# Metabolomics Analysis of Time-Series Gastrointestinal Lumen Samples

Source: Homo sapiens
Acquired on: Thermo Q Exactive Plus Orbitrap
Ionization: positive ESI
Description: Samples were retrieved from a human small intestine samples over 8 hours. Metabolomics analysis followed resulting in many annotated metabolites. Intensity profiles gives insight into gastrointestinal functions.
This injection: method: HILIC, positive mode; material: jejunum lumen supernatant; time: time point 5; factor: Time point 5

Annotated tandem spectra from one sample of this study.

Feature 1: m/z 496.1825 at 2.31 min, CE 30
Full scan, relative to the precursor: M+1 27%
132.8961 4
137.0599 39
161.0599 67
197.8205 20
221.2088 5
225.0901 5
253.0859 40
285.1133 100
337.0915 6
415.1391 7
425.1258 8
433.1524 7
Ion C23H30NO11+, likely [M+NH4]+ of C23H26O11; structure open.
Assigned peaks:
137.0599: C8H9O2+
161.0599: C10H9O2+
253.0859: C16H13O3+
285.1133: C17H17O4+
415.1391: C22H23O8+

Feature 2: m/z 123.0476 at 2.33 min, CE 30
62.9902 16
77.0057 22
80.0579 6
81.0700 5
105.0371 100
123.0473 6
Ion C4H11O2S+, likely [M+H]+ of C4H10O2S; structure open.
Assigned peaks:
62.9902: CH3OS+
77.0057: C2H5OS+
105.0371: C4H9OS+
123.0473: C4H11O2S+ (precursor)
Chance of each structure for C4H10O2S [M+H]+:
3-methylsulfinylpropan-1-ol, C[S+]([O-])CCCO (in silico), p=0.09
Thiodiglycol, OCCSCCO, p=0.03
something else, p=0.88

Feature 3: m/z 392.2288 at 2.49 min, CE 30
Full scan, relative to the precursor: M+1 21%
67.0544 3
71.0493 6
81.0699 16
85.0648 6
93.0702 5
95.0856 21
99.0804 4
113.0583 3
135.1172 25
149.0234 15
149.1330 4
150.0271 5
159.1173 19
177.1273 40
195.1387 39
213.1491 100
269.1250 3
Ion C18H34NO8+, likely [M+NH4]+ of C18H30O8; structure open.
Assigned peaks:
71.0493: C4H7O+
81.0699: C6H9+
85.0648: C5H9O+
93.0702: C7H9+
95.0856: C7H11+
135.1172: C10H15+
149.0234: C8H5O3+
149.1330: C11H17+
159.1173: C12H15+
177.1273: C12H17O+
195.1387: C12H19O2+
213.1491: C12H21O3+

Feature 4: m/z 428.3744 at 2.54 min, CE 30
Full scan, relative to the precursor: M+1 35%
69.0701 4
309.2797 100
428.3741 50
The ion is C25H50NO4+.
Assigned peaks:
309.2797: C20H37O2+
428.3741: C25H50NO4+ (precursor)

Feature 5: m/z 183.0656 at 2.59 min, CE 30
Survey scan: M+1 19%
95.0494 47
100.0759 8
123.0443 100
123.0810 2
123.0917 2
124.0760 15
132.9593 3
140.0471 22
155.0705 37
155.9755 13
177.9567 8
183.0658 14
The ion is C9H11O4+. Likely class: Phenols.
Assigned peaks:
95.0494: C6H7O+
123.0443: C7H7O2+
140.0471: C7H8O3+•
155.0705: C8H11O3+
183.0658: C9H11O4+ (precursor)

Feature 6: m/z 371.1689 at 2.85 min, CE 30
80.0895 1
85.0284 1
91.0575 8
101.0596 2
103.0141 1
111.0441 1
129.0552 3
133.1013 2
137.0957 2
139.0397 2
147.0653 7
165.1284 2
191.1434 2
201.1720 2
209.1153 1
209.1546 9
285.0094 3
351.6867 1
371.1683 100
Ion C16H28NaO8+, likely [M+Na]+ of C16H28O8; structure open. Another ion of the same compound would help confirm this.
Assigned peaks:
85.0284: C4H5O2+
101.0596: C5H9O2+
111.0441: C6H7O2+
129.0552: C6H9O3+
133.1013: C10H13+
137.0957: C9H13O+
139.0397: C7H7O3+
147.0653: C6H11O4+
165.1284: C11H17O+
191.1434: C13H19O+
209.1153: C10H18NaO3+
209.1546: C13H21O2+
371.1683: C16H28NaO8+ (precursor)

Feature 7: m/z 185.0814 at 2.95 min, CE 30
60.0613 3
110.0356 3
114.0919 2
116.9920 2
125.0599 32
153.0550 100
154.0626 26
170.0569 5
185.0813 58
[M+H]+, C9H12O4, COc1cc(O)cc(OC)c1OC, 3,4,5-Trimethoxyphenol [level 2]. Class: Phenols.
Assigned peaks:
125.0599: C7H9O2+
153.0550: C8H9O3+
154.0626: C8H10O3+•
185.0813: C9H13O4+ (precursor)

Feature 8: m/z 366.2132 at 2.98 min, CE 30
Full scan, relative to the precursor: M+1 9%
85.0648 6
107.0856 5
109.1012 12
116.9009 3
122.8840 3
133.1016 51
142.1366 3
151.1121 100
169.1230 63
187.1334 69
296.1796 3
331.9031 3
Ion C16H32NO8+, likely [M+NH4]+ of C16H28O8; structure open.
Assigned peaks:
85.0648: C5H9O+
107.0856: C8H11+
109.1012: C8H13+
133.1016: C10H13+
151.1121: C10H15O+
169.1230: C10H17O2+
187.1334: C10H19O3+

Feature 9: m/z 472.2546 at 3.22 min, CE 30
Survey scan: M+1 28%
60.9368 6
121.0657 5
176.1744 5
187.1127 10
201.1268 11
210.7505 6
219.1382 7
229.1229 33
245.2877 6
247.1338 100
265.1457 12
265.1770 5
Ion C23H38NO9+, likely [M+NH4]+ of C23H34O9; structure open. Likely class: Prenol lipids.
Assigned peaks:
121.0657: C8H9O+
187.1127: C13H15O+
219.1382: C14H19O2+
229.1229: C15H17O2+
247.1338: C15H19O3+

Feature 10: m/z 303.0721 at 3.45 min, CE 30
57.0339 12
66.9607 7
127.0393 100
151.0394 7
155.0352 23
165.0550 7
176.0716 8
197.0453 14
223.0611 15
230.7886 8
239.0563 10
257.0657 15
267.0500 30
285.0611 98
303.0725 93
Tentative composition C12H15O9+.
Assigned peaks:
57.0339: C3H5O+
127.0393: C6H7O3+
151.0394: C8H7O3+
155.0352: C7H7O4+
165.0550: C9H9O3+
197.0453: C9H9O5+
223.0611: C11H11O5+
239.0563: C11H11O6+
257.0657: C11H13O7+
267.0500: C12H11O7+
285.0611: C12H13O8+
303.0725: C12H15O9+ (precursor)

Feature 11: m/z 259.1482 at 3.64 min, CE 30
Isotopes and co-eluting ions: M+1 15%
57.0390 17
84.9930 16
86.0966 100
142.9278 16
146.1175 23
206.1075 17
The ion is C12H23N2O2S+. Another ion of the same compound would help confirm this.
Assigned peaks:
86.0966: C5H12N+
146.1175: C7H16NO2+

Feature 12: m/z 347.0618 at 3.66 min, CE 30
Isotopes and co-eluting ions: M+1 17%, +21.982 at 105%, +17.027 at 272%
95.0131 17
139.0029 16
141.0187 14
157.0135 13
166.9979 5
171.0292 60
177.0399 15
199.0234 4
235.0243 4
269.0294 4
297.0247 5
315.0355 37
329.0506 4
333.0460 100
The ion is C13H15O11+.
Assigned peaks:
95.0131: C5H3O2+
141.0187: C6H5O4+
157.0135: C6H5O5+
171.0292: C7H7O5+
177.0399: C6H9O6+
297.0247: C12H9O9+
315.0355: C12H11O10+
329.0506: C13H13O10+
333.0460: C12H13O11+

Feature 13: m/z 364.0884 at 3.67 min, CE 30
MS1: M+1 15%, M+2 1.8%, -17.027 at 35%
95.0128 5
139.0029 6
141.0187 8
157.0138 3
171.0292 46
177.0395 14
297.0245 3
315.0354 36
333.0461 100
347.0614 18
Ion C13H18NO11+, likely [M+NH4]+ of C13H14O11; structure open.
Assigned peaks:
95.0128: C5H3O2+
141.0187: C6H5O4+
171.0292: C7H7O5+
177.0395: C6H9O6+
315.0354: C12H11O10+
333.0461: C12H13O11+
347.0614: C13H15O11+

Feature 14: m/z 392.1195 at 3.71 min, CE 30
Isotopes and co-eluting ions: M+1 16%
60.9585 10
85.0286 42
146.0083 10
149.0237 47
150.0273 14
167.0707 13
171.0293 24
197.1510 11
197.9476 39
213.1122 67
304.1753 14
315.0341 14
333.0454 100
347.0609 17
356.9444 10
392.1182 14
Tentative composition C15H22NO11+.
Assigned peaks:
85.0286: C4H5O2+
149.0237: C8H5O3+
167.0707: C9H11O3+
171.0293: C7H7O5+
213.1122: C11H17O4+
333.0454: C12H13O11+
347.0609: C13H15O11+
392.1182: C15H22NO11+ (precursor)

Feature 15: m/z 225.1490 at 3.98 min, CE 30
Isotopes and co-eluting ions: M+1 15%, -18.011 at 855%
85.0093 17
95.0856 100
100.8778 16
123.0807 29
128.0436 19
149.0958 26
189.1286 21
The ion is C13H21O3+.
Assigned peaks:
95.0856: C7H11+
123.0807: C8H11O+
149.0958: C10H13O+
189.1286: C13H17O+

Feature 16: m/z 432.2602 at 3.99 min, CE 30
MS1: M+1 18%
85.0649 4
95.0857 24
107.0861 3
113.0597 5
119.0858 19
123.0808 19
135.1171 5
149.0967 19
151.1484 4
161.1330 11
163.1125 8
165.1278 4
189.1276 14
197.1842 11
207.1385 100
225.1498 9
The ion is C21H38NO8+.
Assigned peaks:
85.0649: C5H9O+
95.0857: C7H11+
113.0597: C6H9O2+
119.0858: C9H11+
123.0808: C8H11O+
135.1171: C10H15+
149.0967: C10H13O+
161.1330: C12H17+
163.1125: C11H15O+
165.1278: C11H17O+
189.1276: C13H17O+
207.1385: C13H19O2+
225.1498: C13H21O3+

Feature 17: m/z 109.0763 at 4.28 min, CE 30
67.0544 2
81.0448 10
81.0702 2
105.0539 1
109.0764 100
The ion is C6H9N2+.
Assigned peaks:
67.0544: C5H7+
81.0448: C4H5N2+
109.0764: C6H9N2+ (precursor)

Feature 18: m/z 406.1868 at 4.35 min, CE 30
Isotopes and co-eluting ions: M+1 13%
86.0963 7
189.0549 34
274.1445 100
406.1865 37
Ion C21H28NO7+, likely [M+H]+ of C21H27NO7; structure open.
Assigned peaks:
86.0963: C5H12N+
189.0549: C11H9O3+
274.1445: C16H20NO3+
406.1865: C21H28NO7+ (precursor)
Chance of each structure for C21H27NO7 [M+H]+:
O=C(C=CC=Cc1ccc(OC2OCC(O)C(O)C2O)c(O)c1)N1CCCCC1 (in silico), p=0.09
O=C(C=CC=Cc1ccc(O)c(OC2OCC(O)C(O)C2O)c1)N1CCCCC1 (in silico), p=0.08
something else, p=0.83

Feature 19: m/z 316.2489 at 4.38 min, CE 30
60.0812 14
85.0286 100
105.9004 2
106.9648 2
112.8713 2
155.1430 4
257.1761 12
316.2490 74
Level 3: CAR 10:0 | C17H33NO4 | [M+H]+.
Assigned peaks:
60.0812: C3H10N+
85.0286: C4H5O2+
155.1430: C10H19O+
257.1761: C14H25O4+
316.2490: C17H34NO4+ (precursor)

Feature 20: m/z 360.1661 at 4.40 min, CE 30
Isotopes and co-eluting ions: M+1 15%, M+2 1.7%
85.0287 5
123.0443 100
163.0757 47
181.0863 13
The ion is C16H26NO8+. Likely class: Organooxygen compounds.
Assigned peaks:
85.0287: C4H5O2+
123.0443: C7H7O2+
163.0757: C10H11O2+
181.0863: C10H13O3+
